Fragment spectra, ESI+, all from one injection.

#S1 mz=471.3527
471.3520 = 999 C24H47N4O5+ (precursor); 358.2686 = 188 C18H36N3O4+;
453.3420 = 60 C24H45N4O4+ (H2O lost); 245.1851 = 52 C12H25N2O3+;
454.3266 = 47 C24H44N3O5+ (NH3 lost); 227.1746 = 39 C12H23N2O2+;
359.2718 = 37; 340.2581 = 34 C18H34N3O3+;
341.2401 = 34; 322.2478 = 34 C18H32N3O2+
Interpretation: The ion is C24H47N4O5+. It comes off at 39 s.

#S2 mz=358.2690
358.2684 = 999 C18H36N3O4+ (precursor); 245.1850 = 228 C12H25N2O3+;
341.2414 = 148 C18H33N2O4+ (NH3 lost); 228.1586 = 103 C12H22NO3+;
340.2581 = 57 C18H34N3O3+ (H2O lost); 227.1746 = 51 C12H23N2O2+;
114.0907 = 37 C6H12NO+; 342.2454 = 30;
246.1883 = 28; 322.2476 = 25 C18H32N3O2+ (2 H2O lost)
Interpretation: The ion is C18H36N3O4+. May be an in-source fragment of S1. It comes off at 40 s.

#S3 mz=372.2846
372.2848 = 999 C19H38N3O4+ (precursor); 259.2011 = 319 C13H27N2O3+;
355.2581 = 168 C19H35N2O4+ (NH3 lost); 242.1746 = 158 C13H24NO3+;
227.1750 = 68 C12H23N2O2+; 114.0910 = 51 C6H12NO+;
260.2044 = 44; 354.2744 = 39 C19H36N3O3+ (H2O lost);
356.2618 = 38; 146.1173 = 36 C7H16NO2+
Interpretation: Likely formula C19H37N3O4 ([M+H]+, ion C19H38N3O4+). It comes off at 42 s.
Chance of each structure for C19H37N3O4 [M+H]+: COC(=O)CCCCCNC(=O)CCCCCNC(=O)CCCCCN (in silico) (21%) | none of these (79%)

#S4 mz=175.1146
175.1132 = 999 C9H19OS+ (precursor); 113.0955 = 555 C7H13O+ (C2H6S lost);
151.9370 = 303; 147.0795 = 56;
169.9479 = 46; 119.0842 = 27;
169.0632 = 26; 133.9262 = 24;
57.0700 = 19; 147.1159 = 19
Interpretation: The ion is C9H19OS+. It comes off at 48 s.

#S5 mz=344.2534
344.2532 = 999 C17H34N3O4+ (precursor); 231.1696 = 229 C11H23N2O3+;
327.2267 = 197 C17H31N2O4+ (NH3 lost); 214.1428 = 106 C11H20NO3+;
326.2422 = 62 C17H32N3O3+ (H2O lost); 227.1754 = 51 C12H23N2O2+;
114.0910 = 36 C6H12NO+; 244.2010 = 28 C12H26N3O2+;
312.2274 = 21 C16H30N3O3+ (CH4O lost); 118.0856 = 16 C5H12NO2+
Interpretation: Likely formula C17H33N3O4 ([M+H]+, ion C17H34N3O4+). It comes off at 49 s.
Chance of each structure for C17H33N3O4 [M+H]+: NCCCCCC(=O)NCCCCCC(=O)NCCCCC(=O)O (in silico) (15%) | none of these (85%)

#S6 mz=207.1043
207.1035 = 999 C9H19O3S+ (precursor); 87.0435 = 224 C4H7O2+;
59.0487 = 140 C3H7O+; 105.0540 = 104 C4H9O3+;
149.0625 = 93 C6H13O2S+ (C3H6O lost); 145.0853 = 19 C7H13O3+ (C2H6S lost);
127.0745 = 15 C7H11O2+ (C2H8OS lost); 63.0263 = 8;
161.0953 = 8; 165.0904 = 7
Interpretation: Best ion formula, uncertain: C9H19O3S+. It comes off at 55 s.

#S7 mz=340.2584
340.2575 = 999 C18H34N3O3+ (precursor); 322.2476 = 127 C18H32N3O2+ (H2O lost);
227.1748 = 61 C12H23N2O2+; 210.1117 = 50 C11H16NO3+;
209.1641 = 49 C12H21N2O+; 114.0908 = 29 C6H12NO+;
322.0949 = 26; 96.0801 = 17 C6H10N+;
146.0809 = 16 C6H12NO3+; 294.0929 = 15
Interpretation: The ion is C18H34N3O3+. It comes off at 58 s.
Chance of each structure: O=C1CCCCCNC(=O)CCCCCNC(=O)CCCCCN1 as [M+H]+ (24%) | 6-[6-(6-aminohexanoylamino)hexanoylamino]hexanoic acid, NCCCCCC(=O)NCCCCCC(=O)NCCCCCC(=O)O as [M+H-H2O]+ (15%) | none of these (61%)

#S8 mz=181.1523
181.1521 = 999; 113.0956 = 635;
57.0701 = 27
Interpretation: Unknown. It comes off at 64 s.

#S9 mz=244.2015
244.2012 = 999 C12H26N3O2+ (precursor); 227.1749 = 408 C12H23N2O2+ (NH3 lost);
131.1175 = 177 C6H15N2O+; 114.0909 = 135 C6H12NO+;
228.1590 = 61; 226.1909 = 19 C12H24N3O+ (H2O lost);
209.1643 = 15; 228.1783 = 15;
132.1015 = 13
Interpretation: Likely formula C12H25N3O2 ([M+H]+, ion C12H26N3O2+). It comes off at 69 s.
Chance of each structure for C12H25N3O2 [M+H]+: 6-amino-N-(6-amino-6-oxohexyl)hexanamide, NCCCCCC(=O)NCCCCCC(N)=O (in silico) (18%) | none of these (82%)

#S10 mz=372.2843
372.2845 = 999 C19H38N3O4+ (precursor); 259.2009 = 242 C13H27N2O3+;
355.2581 = 166 C19H35N2O4+ (NH3 lost); 242.1744 = 118 C13H24NO3+;
227.1748 = 92 C12H23N2O2+; 114.0909 = 43 C6H12NO+;
354.2777 = 34; 146.1171 = 25 C7H16NO2+;
340.2585 = 20 C18H34N3O3+ (CH4O lost); 228.1591 = 20 C12H22NO3+
Interpretation: Likely formula C19H37N3O4 ([M+H]+, ion C19H38N3O4+). It comes off at 80 s.
Chance of each structure for C19H37N3O4 [M+H]+: COC(=O)CCCCCNC(=O)CCCCCNC(=O)CCCCCN (in silico) (21%) | none of these (79%)

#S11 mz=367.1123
367.1127 = 999 C16H19N2O8+ (precursor); 349.1025 = 449 C16H17N2O7+ (H2O lost);
349.1403 = 301; 321.1073 = 272 C15H17N2O6+ (CH2O2 lost);
321.1447 = 108; 303.0956 = 89 C15H15N2O5+ (CH2O2 + H2O lost);
331.1236 = 83; 331.0946 = 83;
307.0922 = 75 C14H15N2O6+ (C2H4O2 lost); 323.1263 = 74
Interpretation: The ion is C16H19N2O8+. It comes off at 86 s.

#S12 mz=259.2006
259.2008 = 999 C13H27N2O3+ (precursor); 242.1744 = 841 C13H24NO3+ (NH3 lost);
146.1171 = 310 C7H16NO2+; 114.0909 = 187 C6H12NO+;
243.1777 = 84; 227.1749 = 59 C12H23N2O2+ (CH4O lost);
129.0906 = 52 C7H13O2+; 241.1906 = 29
Interpretation: Likely formula C13H26N2O3 ([M+H]+, ion C13H27N2O3+). Likely class: Fatty Acyls. It comes off at 87 s.
Chance of each structure for C13H26N2O3 [M+H]+: methyl 6-(6-aminohexanoylamino)hexanoate, COC(=O)CCCCCNC(=O)CCCCCN (in silico) (21%) | none of these (79%)

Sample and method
Source given for the study: environmental samples
Acquired on: Q Exactive
Sample: material: deep seawater dissolved organic matter; setting: GOSHIP cruise, Pacific, deep water (>500 m)
Project: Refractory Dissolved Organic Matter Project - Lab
